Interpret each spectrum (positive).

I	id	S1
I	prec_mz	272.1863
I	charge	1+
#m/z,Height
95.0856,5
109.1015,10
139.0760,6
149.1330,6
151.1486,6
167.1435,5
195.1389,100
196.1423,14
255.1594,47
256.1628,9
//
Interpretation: Ion formula C14H26NO4+; adduct and structure open. RT 250 s.
Peak assignments: 95.0856 C7H11+; 109.1015 C8H13+; 139.0760 C8H11O2+; 149.1330 C11H17+; 151.1486 C11H19+; 167.1435 C11H19O+; 195.1389 C12H19O2+ (loss of C2H7NO2); 255.1594 C14H23O4+ (loss of NH3)

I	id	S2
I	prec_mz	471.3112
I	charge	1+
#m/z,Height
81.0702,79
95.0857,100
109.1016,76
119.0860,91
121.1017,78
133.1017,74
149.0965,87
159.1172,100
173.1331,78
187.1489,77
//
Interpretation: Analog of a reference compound (CC1(C(=O)O)CCC2(C)CCC3(C)C(=C2C1)CC(=O)C1C2(C)CCC(=O)C(C)(C)C2CCC13C); mass difference +1.9793, +O -CH2. Likely C29H42O5, observed as [M+H]+. The formula is firmer than the structure. RT 251 s.
Peak assignments: 81.0702 C6H9+; 95.0857 C7H11+; 109.1016 C8H13+; 119.0860 C9H11+; 121.1017 C9H13+; 133.1017 C10H13+; 149.0965 C10H13O+; 159.1172 C12H15+; 173.1331 C13H17+; 187.1489 C14H19+

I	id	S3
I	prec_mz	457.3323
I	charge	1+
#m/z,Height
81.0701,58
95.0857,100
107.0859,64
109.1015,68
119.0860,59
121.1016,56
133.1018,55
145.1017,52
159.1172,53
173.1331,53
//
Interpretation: Level 4: C29H45O4+. RT 251 s.
Peak assignments: 81.0701 C6H9+; 95.0857 C7H11+; 107.0859 C8H11+; 109.1015 C8H13+; 119.0860 C9H11+; 121.1016 C9H13+; 133.1018 C10H13+; 145.1017 C11H13+; 159.1172 C12H15+; 173.1331 C13H17+

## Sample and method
Species: Mus musculus
Acquired on: Q-Exactive
Preparation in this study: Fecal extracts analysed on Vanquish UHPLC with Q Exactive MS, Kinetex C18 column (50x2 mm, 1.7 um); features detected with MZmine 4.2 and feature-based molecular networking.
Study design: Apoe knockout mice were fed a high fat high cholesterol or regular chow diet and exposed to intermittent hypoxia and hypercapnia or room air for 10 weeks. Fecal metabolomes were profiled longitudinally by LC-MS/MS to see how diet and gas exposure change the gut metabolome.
This injection: genotype: Apoe knockout; material: feces
Study: ApoEKO IHC mousegut
